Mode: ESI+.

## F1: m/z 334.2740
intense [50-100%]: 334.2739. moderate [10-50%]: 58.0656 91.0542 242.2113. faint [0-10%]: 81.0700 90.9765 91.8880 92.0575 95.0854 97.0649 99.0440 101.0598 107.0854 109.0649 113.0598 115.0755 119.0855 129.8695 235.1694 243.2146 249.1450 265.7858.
Ion C21H36NO2+, likely [M]+ of C21H36NO2; structure open. Class: Benzene and substituted derivatives. RT = 3.8 min.
Peak formulas, by exact mass: 58.0656 C3H8N+; 91.0542 C7H7+; 97.0649 C6H9O+; 113.0598 C6H9O2+; 235.1694 C15H23O2+ (loss of C6H13N); 242.2113 C14H28NO2+ (loss of C7H8); 334.2739 C21H36NO2+ (precursor)
Structure candidates for C21H36NO2 [M]+, most likely first: C[N+](C)(CCCCCCCCCCCC(=O)O)Cc1ccccc1 (in silico), p=20%; none of these, p=80%

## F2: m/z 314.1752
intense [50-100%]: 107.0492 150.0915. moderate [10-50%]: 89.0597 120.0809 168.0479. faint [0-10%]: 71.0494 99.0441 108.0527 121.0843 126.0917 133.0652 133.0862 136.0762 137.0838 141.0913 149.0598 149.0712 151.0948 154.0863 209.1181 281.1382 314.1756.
Ion formula C19H24NO3+; adduct and structure open. RT = 2.8 min.
Peak formulas, by exact mass: 99.0441 C5H7O2+; 107.0492 C7H7O+; 120.0809 C8H10N+; 133.0652 C9H9O+; 149.0598 C9H9O2+; 150.0915 C9H12NO+; 154.0863 C8H12NO2+; 314.1756 C19H24NO3+ (precursor)

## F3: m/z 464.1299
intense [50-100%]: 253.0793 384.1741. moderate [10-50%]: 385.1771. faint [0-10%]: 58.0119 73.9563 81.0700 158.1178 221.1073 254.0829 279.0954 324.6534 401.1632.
Ion C21H26N3O5S2+, likely [M+H]+ of C21H25N3O5S2; structure open. RT = 3.2 min.
Peak formulas, by exact mass: 81.0700 C6H9+; 158.1178 C8H16NO2+; 221.1073 C15H13N2+; 253.0793 C15H13N2S+; 279.0954 C17H15N2S+; 384.1741 C21H26N3O2S+ (loss of SO3)
Structure candidates for C21H25N3O5S2 [M+H]+, most likely first: O=S(=O)(O)OCCOCCN1CCN(C2=Nc3ccccc3Sc3ccccc32)CC1 (in silico), p=24%; none of these, p=76%

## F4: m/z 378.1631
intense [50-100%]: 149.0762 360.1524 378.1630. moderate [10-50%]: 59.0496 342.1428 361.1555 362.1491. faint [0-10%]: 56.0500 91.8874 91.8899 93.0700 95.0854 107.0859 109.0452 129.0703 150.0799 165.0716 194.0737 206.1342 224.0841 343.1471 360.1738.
Formula C21H25ClFNO2, ion [M+H]+. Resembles Reduced haloperidol (OC(CCCN1CCC(O)(c2ccc(Cl)cc2)CC1)c1ccc(F)cc1) but not peak for peak; possibly an isomer. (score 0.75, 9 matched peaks). RT = 3.4 min.
Peak formulas, by exact mass: 109.0452 C7H6F+; 149.0762 C10H10F+; 206.1342 C13H17FN+; 360.1524 C21H24ClFNO+ (loss of H2O); 378.1630 C21H26ClFNO2+ (precursor)

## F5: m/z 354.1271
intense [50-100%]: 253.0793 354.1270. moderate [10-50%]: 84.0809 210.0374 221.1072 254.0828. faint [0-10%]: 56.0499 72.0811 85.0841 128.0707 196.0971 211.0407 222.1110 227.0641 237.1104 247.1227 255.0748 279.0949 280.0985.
Ion C19H20N3O2S+, likely [M+H]+ of C19H19N3O2S; structure open. RT = 3.1 min.
Peak formulas, by exact mass: 84.0809 C5H10N+; 210.0374 C13H8NS+; 221.1072 C15H13N2+; 253.0793 C15H13N2S+; 279.0949 C17H15N2S+ (loss of C2H5NO2); 354.1270 C19H20N3O2S+ (precursor)
Structure candidates for C19H19N3O2S [M+H]+, most likely first: O=C(O)CN1CCN(C2=Nc3ccccc3Sc3ccccc32)CC1 (in silico), p=20%; none of these, p=80%

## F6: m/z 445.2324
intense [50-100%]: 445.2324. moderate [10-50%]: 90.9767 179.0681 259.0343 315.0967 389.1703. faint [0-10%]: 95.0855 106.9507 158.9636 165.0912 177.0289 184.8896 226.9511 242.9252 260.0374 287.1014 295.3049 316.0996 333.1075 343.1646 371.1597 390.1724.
Ion C20H39NaO7P+, likely [M+Na]+ of C20H39O7P; structure open. Class: Organic phosphonic acids and derivatives. RT = 6.2 min.
Peak formulas, by exact mass: 95.0855 C7H11+; 165.0912 C10H13O2+; 177.0289 C4H11NaO4P+; 179.0681 C8H12NaO3+; 259.0343 C8H13NaO6P+; 287.1014 C11H21NaO5P+; 315.0967 C12H21NaO6P+; 333.1075 C12H23NaO7P+; 343.1646 C15H29NaO5P+; 371.1597 C16H29NaO6P+ (loss of C4H10O); 389.1703 C16H31NaO7P+ (loss of C4H8); 445.2324 C20H39NaO7P+ (precursor)
Structure candidates for C20H39O7P [M+Na]+, most likely first: dibutyl 2-dibutoxyphosphorylbutanedioate, CCCCOC(=O)CC(C(=O)OCCCC)P(=O)(OCCCC)OCCCC, p=54%; CC(C)COC(=O)CC(C(=O)OCC(C)C)P(=O)(OCC(C)C)OCC(C)C (in silico), p=6%; none of these, p=40%

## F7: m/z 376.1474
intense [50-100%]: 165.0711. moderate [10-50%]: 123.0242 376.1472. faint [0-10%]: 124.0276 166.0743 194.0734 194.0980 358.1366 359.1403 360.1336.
Neutral formula C21H23ClFNO2 ([M+H]+); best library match Haloperidol, SMILES O=C(CCCN1CCC(O)(c2ccc(Cl)cc2)CC1)c1ccc(F)cc1. Class: Organic oxygen compounds > Organooxygen compounds. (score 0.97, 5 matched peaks). RT = 3.5 min.
Peak formulas, by exact mass: 123.0242 C7H4FO+; 165.0711 C10H10FO+; 194.0980 C11H13FNO+; 358.1366 C21H22ClFNO+ (loss of H2O); 376.1472 C21H24ClFNO2+ (precursor)

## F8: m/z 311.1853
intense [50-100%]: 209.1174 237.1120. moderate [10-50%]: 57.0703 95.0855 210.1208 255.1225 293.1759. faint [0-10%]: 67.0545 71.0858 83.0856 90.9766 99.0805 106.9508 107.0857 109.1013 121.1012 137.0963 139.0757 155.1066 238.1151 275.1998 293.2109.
Ion formula probably C17H27O5+. RT = 4.5 min.
Peak formulas, by exact mass: 57.0703 C4H9+; 67.0545 C5H7+; 71.0858 C5H11+; 83.0856 C6H11+; 95.0855 C7H11+; 99.0805 C6H11O+; 107.0857 C8H11+; 109.1013 C8H13+; 121.1012 C9H13+; 137.0963 C9H13O+; 139.0757 C8H11O2+; 155.1066 C9H15O2+; 209.1174 C12H17O3+; 237.1120 C13H17O4+ (loss of C4H10O); 255.1225 C13H19O5+ (loss of C4H8); 293.1759 C17H25O4+ (loss of H2O)

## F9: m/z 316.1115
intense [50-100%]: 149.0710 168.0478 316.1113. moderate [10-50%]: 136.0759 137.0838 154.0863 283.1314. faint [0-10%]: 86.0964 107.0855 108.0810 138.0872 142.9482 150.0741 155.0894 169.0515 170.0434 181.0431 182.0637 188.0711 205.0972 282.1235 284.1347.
Formula C16H17N3O2S, ion [M+H]+. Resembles Omeprazole 4-desmethylthioether (COc1ccc2[nH]c(SCc3[nH]cc(C)c(=O)c3C)nc2c1) but not peak for peak; possibly an isomer. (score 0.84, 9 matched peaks). RT = 2.7 min.
Peak formulas, by exact mass: 108.0810 C7H10N+; 136.0759 C8H10NO+; 137.0838 C8H11NO+•; 149.0710 C8H9N2O+; 168.0478 C8H10NOS+; 181.0431 C8H9N2OS+; 282.1235 C16H16N3O2+ (loss of H2S); 283.1314 C16H17N3O2+•; 316.1113 C16H18N3O2S+ (precursor)

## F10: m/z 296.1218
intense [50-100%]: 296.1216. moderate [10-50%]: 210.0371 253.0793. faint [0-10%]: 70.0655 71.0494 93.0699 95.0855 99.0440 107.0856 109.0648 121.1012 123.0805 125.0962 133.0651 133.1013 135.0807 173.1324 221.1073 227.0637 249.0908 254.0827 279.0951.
c1ccc2c(c1)N=C(N1CCNCC1)c1ccccc1S2; C17H17N3S, [M+H]+. No standard was run. Class: Benzothiazepines. RT = 3.1 min.
Peak formulas, by exact mass: 70.0655 C4H8N+; 93.0699 C7H9+; 95.0855 C7H11+; 107.0856 C8H11+; 121.1012 C9H13+; 133.1013 C10H13+; 210.0371 C13H8NS+ (loss of C4H10N2); 221.1073 C15H13N2+ (loss of C2H5NS); 227.0637 C13H11N2S+ (loss of C4H7N); 253.0793 C15H13N2S+ (loss of C2H5N); 279.0951 C17H15N2S+ (loss of NH3); 296.1216 C17H18N3S+ (precursor)
Structure candidates for C17H17N3S [M+H]+, most likely first: c1ccc2c(c1)N=C(N1CCNCC1)c1ccccc1S2, p=100%; none of these, p=0%

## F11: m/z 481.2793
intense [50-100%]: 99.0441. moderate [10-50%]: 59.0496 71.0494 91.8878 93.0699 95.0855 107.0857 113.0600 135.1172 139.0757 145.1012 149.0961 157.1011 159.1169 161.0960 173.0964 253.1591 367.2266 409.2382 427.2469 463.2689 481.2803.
Ion formula probably C26H41O8+. RT = 3.6 min.
Peak formulas, by exact mass: 59.0496 C3H7O+; 71.0494 C4H7O+; 93.0699 C7H9+; 95.0855 C7H11+; 99.0441 C5H7O2+; 107.0857 C8H11+; 113.0600 C6H9O2+; 135.1172 C10H15+; 139.0757 C8H11O2+; 145.1012 C11H13+; 149.0961 C10H13O+; 157.1011 C12H13+; 159.1169 C12H15+; 161.0960 C11H13O+; 173.0964 C12H13O+; 253.1591 C18H21O+; 367.2266 C24H31O3+; 409.2382 C26H33O4+ (loss of H8O4); 427.2469 C26H35O5+ (loss of 3 H2O); 463.2689 C26H39O7+ (loss of H2O); 481.2803 C26H41O8+ (precursor)

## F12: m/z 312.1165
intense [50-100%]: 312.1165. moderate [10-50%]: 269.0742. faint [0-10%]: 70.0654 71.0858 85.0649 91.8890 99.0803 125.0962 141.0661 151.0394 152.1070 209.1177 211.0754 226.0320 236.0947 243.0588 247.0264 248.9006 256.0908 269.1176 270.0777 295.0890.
Ion C17H18N3OS+, likely [M+H]+ of C17H17N3OS; structure open. RT = 2.6 min.
Peak formulas, by exact mass: 70.0654 C4H8N+; 71.0858 C5H11+; 85.0649 C5H9O+; 99.0803 C6H11O+; 125.0962 C8H13O+; 152.1070 C9H14NO+; 226.0320 C13H8NOS+ (loss of C4H10N2); 236.0947 C15H12N2O+•; 243.0588 C13H11N2OS+ (loss of C4H7N); 256.0908 C14H14N3S+ (loss of C3H4O); 269.0742 C15H13N2OS+ (loss of C2H5N); 312.1165 C17H18N3OS+ (precursor)
Structure candidates for C17H17N3OS [M+H]+, most likely first: 6-piperazin-1-ylbenzo[b][1,4]benzothiazepin-2-ol, Oc1ccc2c(c1)Sc1ccccc1C(N1CCNCC1)=N2, p=44%; 6-piperazin-1-ylbenzo[b][1,4]benzothiazepine 11-oxide, O=S1c2ccccc2N=C(N2CCNCC2)c2ccccc21, p=4%; Oc1ccc2c(c1)C(N1CCNCC1)=Nc1ccccc1S2 (in silico), p=3%; none of these, p=49%

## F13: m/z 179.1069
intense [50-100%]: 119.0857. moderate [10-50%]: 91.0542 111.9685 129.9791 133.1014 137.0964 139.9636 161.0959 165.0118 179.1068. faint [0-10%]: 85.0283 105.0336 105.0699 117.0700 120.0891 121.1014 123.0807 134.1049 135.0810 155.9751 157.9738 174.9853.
Ion formula C11H15O2+; adduct and structure open. RT = 2.7 min.
Peak formulas, by exact mass: 85.0283 C4H5O2+ (loss of C7H10); 91.0542 C7H7+ (loss of C4H8O2); 105.0336 C7H5O+ (loss of C4H10O); 105.0699 C8H9+ (loss of C3H6O2); 117.0700 C9H9+ (loss of C2H6O2); 119.0857 C9H11+ (loss of C2H4O2); 121.1014 C9H13+ (loss of C2H2O2); 123.0807 C8H11O+ (loss of C3H4O); 133.1014 C10H13+ (loss of CH2O2); 135.0810 C9H11O+ (loss of C2H4O); 137.0964 C9H13O+ (loss of C2H2O); 161.0959 C11H13O+ (loss of H2O); 179.1068 C11H15O2+ (precursor)

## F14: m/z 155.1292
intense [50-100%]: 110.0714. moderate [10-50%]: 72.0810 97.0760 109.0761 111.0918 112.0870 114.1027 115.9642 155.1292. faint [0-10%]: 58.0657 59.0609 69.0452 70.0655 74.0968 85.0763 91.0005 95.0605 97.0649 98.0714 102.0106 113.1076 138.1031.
Ion formula C7H15N4+; adduct and structure open. RT = 8.3 min.
Peak formulas, by exact mass: 58.0657 C3H8N+ (loss of C4H7N3); 59.0609 C2H7N2+ (loss of C5H8N2); 69.0452 C3H5N2+ (loss of C4H10N2); 70.0655 C4H8N+ (loss of C3H7N3); 72.0810 C4H10N+ (loss of C3H5N3); 74.0968 C4H12N+ (loss of C3H3N3); 85.0763 C4H9N2+ (loss of C3H6N2); 95.0605 C5H7N2+ (loss of C2H8N2); 97.0760 C5H9N2+ (loss of C2H6N2); 98.0714 C4H8N3+ (loss of C3H7N); 109.0761 C6H9N2+ (loss of CH6N2); 110.0714 C5H8N3+ (loss of C2H7N); 111.0918 C6H11N2+ (loss of CH4N2); 112.0870 C5H10N3+ (loss of C2H5N); 113.1076 C6H13N2+ (loss of CH2N2); 114.1027 C5H12N3+ (loss of C2H3N); 138.1031 C7H12N3+ (loss of NH3); 155.1292 C7H15N4+ (precursor)

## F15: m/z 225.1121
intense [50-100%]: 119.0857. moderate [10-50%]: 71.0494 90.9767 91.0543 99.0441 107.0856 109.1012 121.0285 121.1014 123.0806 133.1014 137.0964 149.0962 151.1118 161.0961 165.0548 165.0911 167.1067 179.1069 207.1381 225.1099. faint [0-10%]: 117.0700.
Ion formula C12H17O4+; adduct and structure open. RT = 2.6 min.
Peak formulas, by exact mass: 71.0494 C4H7O+; 91.0543 C7H7+; 99.0441 C5H7O2+; 107.0856 C8H11+; 109.1012 C8H13+; 117.0700 C9H9+; 119.0857 C9H11+; 121.0285 C7H5O2+; 121.1014 C9H13+; 123.0806 C8H11O+; 133.1014 C10H13+ (loss of C2H4O4); 137.0964 C9H13O+ (loss of C3H4O3); 149.0962 C10H13O+ (loss of C2H4O3); 151.1118 C10H15O+ (loss of C2H2O3); 161.0961 C11H13O+ (loss of CH2O2 + H2O); 165.0548 C9H9O3+ (loss of C3H8O); 165.0911 C10H13O2+ (loss of C2H4O2); 167.1067 C10H15O2+ (loss of C2H2O2); 179.1069 C11H15O2+ (loss of CH2O2); 225.1099 C12H17O4+ (precursor)

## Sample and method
Organism or sample type: Homo sapiens
Acquired on: Q Exactive
Preparation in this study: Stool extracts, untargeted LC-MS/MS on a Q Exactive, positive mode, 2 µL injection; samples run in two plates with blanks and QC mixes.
Clinical group: schizophrenia
Method: positive mode, Q Exactive
Material: stool
Dataset: Schizophrenia and aging study
MassIVE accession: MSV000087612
